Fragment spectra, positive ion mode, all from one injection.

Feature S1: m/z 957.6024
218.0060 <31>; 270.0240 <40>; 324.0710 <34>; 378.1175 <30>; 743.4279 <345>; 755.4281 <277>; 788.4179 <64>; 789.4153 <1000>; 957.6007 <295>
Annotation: Unknown. Elutes at 818 s.

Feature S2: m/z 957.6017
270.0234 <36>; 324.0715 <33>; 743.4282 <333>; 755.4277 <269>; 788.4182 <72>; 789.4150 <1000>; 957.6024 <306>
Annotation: No annotation. Elutes at 797 s.

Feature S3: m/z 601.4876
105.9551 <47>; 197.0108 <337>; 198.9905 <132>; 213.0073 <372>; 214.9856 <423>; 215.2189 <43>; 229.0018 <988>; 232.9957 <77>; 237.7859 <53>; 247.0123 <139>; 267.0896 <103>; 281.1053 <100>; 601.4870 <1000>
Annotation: No annotation. Elutes at 839 s.

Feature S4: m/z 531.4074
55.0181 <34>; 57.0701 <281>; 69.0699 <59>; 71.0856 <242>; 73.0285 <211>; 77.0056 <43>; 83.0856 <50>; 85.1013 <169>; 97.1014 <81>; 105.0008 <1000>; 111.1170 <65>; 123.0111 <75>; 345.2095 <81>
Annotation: Level 3: C30H58O5S | [M+H]+ | CCCCCCCCCCCCOC(=O)CCSCCC(=O)OCCCCCCC(O)CCCCC or isomer Chain isomers are possible. Compound class: Organic acids and derivatives > Carboxylic acids and derivatives. Elutes at 795 s.
Peak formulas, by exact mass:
- 71.0856: C5H11+
- 73.0285: C3H5O2+
- 77.0056: C2H5OS+
- 83.0856: C6H11+
- 85.1013: C6H13+
- 97.1014: C7H13+
- 105.0008: C3H5O2S+
- 111.1170: C8H15+
- 123.0111: C3H7O3S+
- 345.2095: C18H33O4S+

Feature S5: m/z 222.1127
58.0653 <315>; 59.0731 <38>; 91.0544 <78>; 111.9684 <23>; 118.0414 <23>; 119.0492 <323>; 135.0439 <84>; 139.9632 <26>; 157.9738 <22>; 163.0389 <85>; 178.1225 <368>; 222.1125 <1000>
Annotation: The ion is C12H16NO3+. Elutes at 911 s.
Peak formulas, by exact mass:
- 58.0653: C3H8N+
- 91.0544: C7H7+
- 119.0492: C8H7O+
- 135.0439: C8H7O2+ (loss of C4H9NO)
- 163.0389: C9H7O3+ (loss of C3H9N)
- 178.1225: C11H16NO+ (loss of CO2)
- 222.1125: C12H16NO3+ precursor
Candidates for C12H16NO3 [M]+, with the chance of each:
- C[N+](C)(C)CC(=O)c1ccc(C(=O)O)cc1 (in silico) (9%)
- C[N+](C)(C)C(C(=O)O)C(=O)c1ccccc1 (in silico) (7%)
- none of these (84%)

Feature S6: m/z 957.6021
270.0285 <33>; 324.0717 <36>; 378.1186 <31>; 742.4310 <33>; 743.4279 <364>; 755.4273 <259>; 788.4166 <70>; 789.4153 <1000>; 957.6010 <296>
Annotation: No confident match or formula. Elutes at 791 s.

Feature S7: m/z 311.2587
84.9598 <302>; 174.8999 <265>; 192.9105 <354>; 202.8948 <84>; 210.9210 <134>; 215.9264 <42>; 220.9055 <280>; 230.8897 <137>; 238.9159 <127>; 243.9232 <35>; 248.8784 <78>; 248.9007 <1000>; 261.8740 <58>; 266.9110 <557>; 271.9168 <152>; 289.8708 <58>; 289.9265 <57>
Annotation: No confident match or formula. Elutes at 840 s.

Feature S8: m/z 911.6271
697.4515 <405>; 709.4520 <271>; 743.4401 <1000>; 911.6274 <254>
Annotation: No confident match or formula. Elutes at 833 s.

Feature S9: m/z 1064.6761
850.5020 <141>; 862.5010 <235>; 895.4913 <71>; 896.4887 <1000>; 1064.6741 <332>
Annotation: Unknown. Elutes at 797 s.

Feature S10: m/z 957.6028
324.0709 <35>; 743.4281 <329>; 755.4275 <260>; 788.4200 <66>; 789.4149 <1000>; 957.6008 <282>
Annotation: No confident match or formula. Elutes at 829 s.

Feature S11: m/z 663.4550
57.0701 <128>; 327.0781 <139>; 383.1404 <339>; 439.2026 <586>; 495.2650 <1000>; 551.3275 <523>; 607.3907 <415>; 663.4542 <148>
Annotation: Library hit: Tris(2,4-di-tert-butylphenyl)phosphate; C42H63O4P; [M+H]+; CC(C)(C)c1ccc(OP(=O)(Oc2ccc(C(C)(C)C)cc2C(C)(C)C)Oc2ccc(C(C)(C)C)cc2C(C)(C)C)c(C(C)(C)C)c1. Elutes at 817 s.
Peak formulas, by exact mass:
- 383.1404: C22H24O4P+
- 439.2026: C26H32O4P+
- 495.2650: C30H40O4P+
- 551.3275: C34H48O4P+
- 607.3907: C38H56O4P+ (loss of C4H8)
- 663.4542: C42H64O4P+ precursor

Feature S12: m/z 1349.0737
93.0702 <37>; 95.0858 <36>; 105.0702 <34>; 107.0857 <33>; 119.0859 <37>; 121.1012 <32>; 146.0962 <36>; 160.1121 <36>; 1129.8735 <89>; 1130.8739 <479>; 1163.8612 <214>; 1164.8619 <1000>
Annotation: Unassigned. Elutes at 786 s.

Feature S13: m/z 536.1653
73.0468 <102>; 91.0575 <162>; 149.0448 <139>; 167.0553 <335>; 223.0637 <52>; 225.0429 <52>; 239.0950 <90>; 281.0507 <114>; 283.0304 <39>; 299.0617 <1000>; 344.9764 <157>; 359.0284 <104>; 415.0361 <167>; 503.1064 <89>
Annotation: No annotation. Elutes at 831 s.

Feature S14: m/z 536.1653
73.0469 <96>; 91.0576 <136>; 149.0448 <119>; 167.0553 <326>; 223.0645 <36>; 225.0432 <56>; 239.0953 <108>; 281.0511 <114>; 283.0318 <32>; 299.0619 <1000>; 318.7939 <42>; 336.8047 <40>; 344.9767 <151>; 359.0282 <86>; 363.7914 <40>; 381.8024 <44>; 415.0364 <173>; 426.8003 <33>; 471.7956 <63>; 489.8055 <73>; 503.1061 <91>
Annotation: No confident match or formula. Elutes at 837 s.

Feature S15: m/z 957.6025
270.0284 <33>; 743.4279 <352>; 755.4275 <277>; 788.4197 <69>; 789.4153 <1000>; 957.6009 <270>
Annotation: No annotation. Elutes at 812 s.

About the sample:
Source given for the study: environmental samples
Acquired on: Q Exactive
Material: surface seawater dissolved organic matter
Method: positive mode, MS2 DDA, Q Exactive
Extract: solid phase extraction (PPL)
Setting: pier surface seawater
Data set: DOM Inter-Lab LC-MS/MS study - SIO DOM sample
